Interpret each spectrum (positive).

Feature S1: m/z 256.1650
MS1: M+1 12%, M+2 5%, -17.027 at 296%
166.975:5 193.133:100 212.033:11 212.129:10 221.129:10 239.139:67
Ion C12H22N3O3+, likely [M+NH4]+ of C12H18N2O3; structure open. Confidence 0.94. RT 21.8 min. Collision energy 35.
Peak formulas, by exact mass: 239.139: C12H19N2O3+ (NH3 lost) | 221.129: C12H17N2O2+ (H2O + NH3 lost) | 212.129: C11H18NO3+ (CH4N2 lost) | 193.133: C11H17N2O+ (CH5NO2 lost)

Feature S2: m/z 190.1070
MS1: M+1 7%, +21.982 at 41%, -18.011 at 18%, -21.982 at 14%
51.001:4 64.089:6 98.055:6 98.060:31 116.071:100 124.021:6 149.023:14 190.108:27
Composition C8H16NO4+; not identified further. Class: Carboxylic acids and derivatives. Confidence 1.00. RT 22.5 min. Collision energy 35.
Peak formulas, by exact mass: 190.108: C8H16NO4+ (precursor) | 116.071: C5H10NO2+ (C3H6O2 lost) | 98.060: C5H8NO+ (C3H8O3 lost)

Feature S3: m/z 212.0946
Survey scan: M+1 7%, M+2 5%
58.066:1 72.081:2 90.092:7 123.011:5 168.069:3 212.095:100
Composition C7H18NO4S+; not identified further. Class: Organic sulfonic acids and derivatives. Confidence 1.00. RT 22.3 min. Collision energy 35.
Peak formulas, by exact mass: 212.095: C7H18NO4S+ (precursor) | 168.069: C5H14NO3S+ (C2H4O lost) | 123.011: C3H7O3S+ (C4H11NO lost) | 90.092: C4H12NO+ | 72.081: C4H10N+ | 58.066: C3H8N+

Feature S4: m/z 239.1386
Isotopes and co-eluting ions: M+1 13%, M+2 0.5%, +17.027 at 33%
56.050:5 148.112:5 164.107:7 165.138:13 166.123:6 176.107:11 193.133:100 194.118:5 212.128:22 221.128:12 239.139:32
Composition C12H19N2O3+; not identified further. Class: Carboxylic acids and derivatives. Confidence 0.98. RT 22.0 min. Collision energy 35.
Chance of each structure for C12H18N2O3 [M+H]+: 4% O=C(O)C1C2CNCC(C2)C2CCCC(=O)N21 | 4% 2-amino-6-(2-formyl-5-methylpyrrol-1-yl)hexanoic acid, Cc1ccc(C=O)n1CCCCC(N)C(=O)O (in silico) | 3% O=C(O)C1CC2(CN1)CC1(CCCC1)NC2=O | 89% other
Peak formulas, by exact mass: 239.139: C12H19N2O3+ (precursor) | 221.128: C12H17N2O2+ (H2O lost) | 212.128: C11H18NO3+ (HCN lost) | 194.118: C11H16NO2+ (CH3NO lost) | 193.133: C11H17N2O+ (CH2O2 lost) | 176.107: C11H14NO+ (CH5NO2 lost) | 166.123: C10H16NO+ (C2H3NO2 lost) | 165.138: C10H17N2+ (C2H2O3 lost) | 164.107: C10H14NO+ (C2H5NO2 lost) | 148.112: C10H14N+ (C2H5NO3 lost) | 56.050: C3H6N+

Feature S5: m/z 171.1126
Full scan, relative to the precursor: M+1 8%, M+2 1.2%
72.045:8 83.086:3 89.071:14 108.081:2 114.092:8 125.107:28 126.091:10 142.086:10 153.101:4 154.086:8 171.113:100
Composition C8H15N2O2+; not identified further. Confidence 0.99. RT 23.1 min. Collision energy 35.
Chance of each structure for C8H14N2O2 [M+H]+: 10% 1,5-diazecane-2,6-dione, O=C1CCCCNC(=O)CCN1 | 90% other
Peak formulas, by exact mass: 171.113: C8H15N2O2+ (precursor) | 154.086: C8H12NO2+ (NH3 lost) | 153.101: C8H13N2O+ (H2O lost) | 142.086: C7H12NO2+ (CH3N lost) | 126.091: C7H12NO+ (CH3NO lost) | 125.107: C7H13N2+ (CH2O2 lost) | 114.092: C6H12NO+ (C2H3NO lost) | 108.081: C7H10N+ (CH5NO2 lost) | 89.071: C3H9N2O+ (C5H6O lost) | 83.086: C6H11+ (C2H4N2O2 lost) | 72.045: C3H6NO+ (C5H9NO lost)

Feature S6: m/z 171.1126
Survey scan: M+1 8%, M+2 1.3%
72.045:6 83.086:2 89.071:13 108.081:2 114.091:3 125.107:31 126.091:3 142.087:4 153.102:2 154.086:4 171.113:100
Composition C8H15N2O2+; not identified further. Confidence 0.99. RT 22.3 min. Collision energy 35.
Chance of each structure for C8H14N2O2 [M+H]+: 10% 1,5-diazecane-2,6-dione, O=C1CCCCNC(=O)CCN1 | 90% other
Peak formulas, by exact mass: 171.113: C8H15N2O2+ (precursor) | 154.086: C8H12NO2+ (NH3 lost) | 153.102: C8H13N2O+ (H2O lost) | 142.087: C7H12NO2+ (CH3N lost) | 126.091: C7H12NO+ (CH3NO lost) | 125.107: C7H13N2+ (CH2O2 lost) | 114.091: C6H12NO+ (C2H3NO lost) | 108.081: C7H10N+ (CH5NO2 lost) | 89.071: C3H9N2O+ (C5H6O lost) | 83.086: C6H11+ (C2H4N2O2 lost) | 72.045: C3H6NO+ (C5H9NO lost)

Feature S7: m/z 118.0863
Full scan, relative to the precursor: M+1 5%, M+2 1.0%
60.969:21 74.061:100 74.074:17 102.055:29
Composition C5H12NO2+; not identified further. Confidence 1.00. RT 23.0 min. Collision energy 35.
Peak formulas, by exact mass: 102.055: C4H8NO2+ (CH4 lost) | 74.061: C3H8NO+ (C2H4O lost)

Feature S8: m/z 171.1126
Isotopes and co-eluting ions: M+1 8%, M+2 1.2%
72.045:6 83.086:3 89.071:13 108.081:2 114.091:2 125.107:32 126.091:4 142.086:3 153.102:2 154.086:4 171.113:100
Composition C8H15N2O2+; not identified further. Confidence 0.99. RT 21.9 min. Collision energy 35.
Chance of each structure for C8H14N2O2 [M+H]+: 10% 1,5-diazecane-2,6-dione, O=C1CCCCNC(=O)CCN1 | 90% other
Peak formulas, by exact mass: 171.113: C8H15N2O2+ (precursor) | 154.086: C8H12NO2+ (NH3 lost) | 153.102: C8H13N2O+ (H2O lost) | 142.086: C7H12NO2+ (CH3N lost) | 126.091: C7H12NO+ (CH3NO lost) | 125.107: C7H13N2+ (CH2O2 lost) | 114.091: C6H12NO+ (C2H3NO lost) | 108.081: C7H10N+ (CH5NO2 lost) | 89.071: C3H9N2O+ (C5H6O lost) | 83.086: C6H11+ (C2H4N2O2 lost) | 72.045: C3H6NO+ (C5H9NO lost)

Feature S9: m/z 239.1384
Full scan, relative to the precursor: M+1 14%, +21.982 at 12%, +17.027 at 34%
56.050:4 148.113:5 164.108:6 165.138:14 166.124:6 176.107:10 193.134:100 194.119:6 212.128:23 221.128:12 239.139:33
Composition C12H19N2O3+; not identified further. Class: Carboxylic acids and derivatives. Confidence 0.98. RT 22.8 min. Collision energy 35.
Chance of each structure for C12H18N2O3 [M+H]+: 4% O=C(O)C1C2CNCC(C2)C2CCCC(=O)N21 | 4% 2-amino-6-(2-formyl-5-methylpyrrol-1-yl)hexanoic acid, Cc1ccc(C=O)n1CCCCC(N)C(=O)O (in silico) | 3% O=C(O)C1CC2(CN1)CC1(CCCC1)NC2=O | 89% other
Peak formulas, by exact mass: 239.139: C12H19N2O3+ (precursor) | 221.128: C12H17N2O2+ (H2O lost) | 212.128: C11H18NO3+ (HCN lost) | 194.119: C11H16NO2+ (CH3NO lost) | 193.134: C11H17N2O+ (CH2O2 lost) | 176.107: C11H14NO+ (CH5NO2 lost) | 166.124: C10H16NO+ (C2H3NO2 lost) | 165.138: C10H17N2+ (C2H2O3 lost) | 164.108: C10H14NO+ (C2H5NO2 lost) | 148.113: C10H14N+ (C2H5NO3 lost) | 56.050: C3H6N+

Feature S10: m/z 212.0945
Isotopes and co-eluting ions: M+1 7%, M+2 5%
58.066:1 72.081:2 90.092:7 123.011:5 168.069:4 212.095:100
Composition C7H18NO4S+; not identified further. Class: Organic sulfonic acids and derivatives. Confidence 1.00. RT 22.7 min. Collision energy 35.
Peak formulas, by exact mass: 212.095: C7H18NO4S+ (precursor) | 168.069: C5H14NO3S+ (C2H4O lost) | 123.011: C3H7O3S+ (C4H11NO lost) | 90.092: C4H12NO+ | 72.081: C4H10N+ | 58.066: C3H8N+

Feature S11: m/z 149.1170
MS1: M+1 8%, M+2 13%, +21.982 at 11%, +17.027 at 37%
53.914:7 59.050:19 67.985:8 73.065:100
Composition C7H17O3+; not identified further. Class: Organooxygen compounds. Confidence 0.99. RT 22.5 min. Collision energy 35.
Chance of each structure for C7H16O3 [M+H]+: 7% 1-(1-methoxypropan-2-yloxy)propan-2-ol, COCC(C)OCC(C)O | 6% CC(CO)OCC(C)(C)O (in silico) | 87% other
Peak formulas, by exact mass: 73.065: C4H9O+ (C3H8O2 lost) | 59.050: C3H7O+ (C4H10O2 lost)

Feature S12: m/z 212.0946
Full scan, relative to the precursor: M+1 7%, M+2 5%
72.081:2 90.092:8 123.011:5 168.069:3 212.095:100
Composition C7H18NO4S+; not identified further. Class: Organic sulfonic acids and derivatives. Confidence 1.00. RT 23.1 min. Collision energy 35.
Chance of each structure for C7H17NO4S [M+H]+: 30% C[N+](C)(CCO)CCCS(=O)(=O)[O-] | 70% other
Peak formulas, by exact mass: 212.095: C7H18NO4S+ (precursor) | 168.069: C5H14NO3S+ (C2H4O lost) | 123.011: C3H7O3S+ (C4H11NO lost) | 90.092: C4H12NO+ | 72.081: C4H10N+

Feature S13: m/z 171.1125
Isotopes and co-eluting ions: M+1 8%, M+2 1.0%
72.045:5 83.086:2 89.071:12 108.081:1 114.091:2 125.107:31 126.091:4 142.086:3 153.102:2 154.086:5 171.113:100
Composition C8H15N2O2+; not identified further. Confidence 0.99. RT 22.7 min. Collision energy 35.
Chance of each structure for C8H14N2O2 [M+H]+: 10% 1,5-diazecane-2,6-dione, O=C1CCCCNC(=O)CCN1 | 90% other
Peak formulas, by exact mass: 171.113: C8H15N2O2+ (precursor) | 154.086: C8H12NO2+ (NH3 lost) | 153.102: C8H13N2O+ (H2O lost) | 142.086: C7H12NO2+ (CH3N lost) | 126.091: C7H12NO+ (CH3NO lost) | 125.107: C7H13N2+ (CH2O2 lost) | 114.091: C6H12NO+ (C2H3NO lost) | 108.081: C7H10N+ (CH5NO2 lost) | 89.071: C3H9N2O+ (C5H6O lost) | 83.086: C6H11+ (C2H4N2O2 lost) | 72.045: C3H6NO+ (C5H9NO lost)

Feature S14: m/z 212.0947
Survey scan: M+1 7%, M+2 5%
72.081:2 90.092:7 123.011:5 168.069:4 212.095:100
Composition C7H18NO4S+; not identified further. Class: Organic sulfonic acids and derivatives. Confidence 1.00. RT 21.9 min. Collision energy 35.
Chance of each structure for C7H17NO4S [M+H]+: 30% C[N+](C)(CCO)CCCS(=O)(=O)[O-] | 70% other
Peak formulas, by exact mass: 212.095: C7H18NO4S+ (precursor) | 168.069: C5H14NO3S+ (C2H4O lost) | 123.011: C3H7O3S+ (C4H11NO lost) | 90.092: C4H12NO+ | 72.081: C4H10N+

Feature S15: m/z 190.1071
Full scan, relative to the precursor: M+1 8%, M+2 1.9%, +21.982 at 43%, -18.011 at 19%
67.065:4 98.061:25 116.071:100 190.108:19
Composition C8H16NO4+; not identified further. Confidence 0.98. RT 22.1 min. Collision energy 35.
Peak formulas, by exact mass: 190.108: C8H16NO4+ (precursor) | 116.071: C5H10NO2+ (C3H6O2 lost) | 98.061: C5H8NO+ (C3H8O3 lost)

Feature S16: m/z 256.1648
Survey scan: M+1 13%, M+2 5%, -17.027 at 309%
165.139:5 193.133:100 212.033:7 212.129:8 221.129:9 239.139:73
Ion C12H22N3O3+, likely [M+NH4]+ of C12H18N2O3; structure open. Confidence 0.94. RT 22.2 min. Collision energy 35.
Peak formulas, by exact mass: 239.139: C12H19N2O3+ (NH3 lost) | 221.129: C12H17N2O2+ (H2O + NH3 lost) | 212.129: C11H18NO3+ (CH4N2 lost) | 193.133: C11H17N2O+ (CH5NO2 lost) | 165.139: C10H17N2+ (C2H5NO3 lost)

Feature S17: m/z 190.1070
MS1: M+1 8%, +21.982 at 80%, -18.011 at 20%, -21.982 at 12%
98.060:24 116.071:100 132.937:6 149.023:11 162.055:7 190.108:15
Composition C8H16NO4+; not identified further. Class: Carboxylic acids and derivatives. Confidence 1.00. RT 21.7 min. Collision energy 35.
Peak formulas, by exact mass: 190.108: C8H16NO4+ (precursor) | 116.071: C5H10NO2+ (C3H6O2 lost) | 98.060: C5H8NO+ (C3H8O3 lost)

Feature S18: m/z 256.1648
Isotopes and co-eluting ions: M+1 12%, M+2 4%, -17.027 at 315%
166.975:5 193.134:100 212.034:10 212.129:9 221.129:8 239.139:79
Ion C12H22N3O3+, likely [M+NH4]+ of C12H18N2O3; structure open. Confidence 0.94. RT 22.6 min. Collision energy 35.
Peak formulas, by exact mass: 239.139: C12H19N2O3+ (NH3 lost) | 221.129: C12H17N2O2+ (H2O + NH3 lost) | 212.129: C11H18NO3+ (CH4N2 lost) | 193.134: C11H17N2O+ (CH5NO2 lost)

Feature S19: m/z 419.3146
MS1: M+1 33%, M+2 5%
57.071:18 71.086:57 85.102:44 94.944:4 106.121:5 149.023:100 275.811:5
Precursor ion composition C26H43O4+; no structure assigned. RT 23.0 min. Collision energy 35.
Peak formulas, by exact mass: 149.023: C8H5O3+ | 85.102: C6H13+ | 71.086: C5H11+ | 57.071: C4H9+

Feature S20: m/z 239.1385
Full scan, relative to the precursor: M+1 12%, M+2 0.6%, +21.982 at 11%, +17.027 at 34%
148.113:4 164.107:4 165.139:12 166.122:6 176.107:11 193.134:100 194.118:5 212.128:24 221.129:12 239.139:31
Composition C12H19N2O3+; not identified further. Class: Carboxylic acids and derivatives. Confidence 0.98. RT 22.4 min. Collision energy 35.
Chance of each structure for C12H18N2O3 [M+H]+: 4% O=C(O)C1C2CNCC(C2)C2CCCC(=O)N21 | 4% 2-amino-6-(2-formyl-5-methylpyrrol-1-yl)hexanoic acid, Cc1ccc(C=O)n1CCCCC(N)C(=O)O (in silico) | 3% O=C(O)C1CC2(CN1)CC1(CCCC1)NC2=O | 89% other
Peak formulas, by exact mass: 239.139: C12H19N2O3+ (precursor) | 221.129: C12H17N2O2+ (H2O lost) | 212.128: C11H18NO3+ (HCN lost) | 194.118: C11H16NO2+ (CH3NO lost) | 193.134: C11H17N2O+ (CH2O2 lost) | 176.107: C11H14NO+ (CH5NO2 lost) | 166.122: C10H16NO+ (C2H3NO2 lost) | 165.139: C10H17N2+ (C2H2O3 lost) | 164.107: C10H14NO+ (C2H5NO2 lost) | 148.113: C10H14N+ (C2H5NO3 lost)

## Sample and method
Species: Mus musculus
Mass spectrometer: Thermo Q Exactive Orbitrap
Time: embryonic day 15
Genotype: Akita diabetic dam
Treatment: 13C-glucose infusion of dam for 3 hours
Health: diabetic pregnancy (hyperglycemic)
Material: fetal brain
Study: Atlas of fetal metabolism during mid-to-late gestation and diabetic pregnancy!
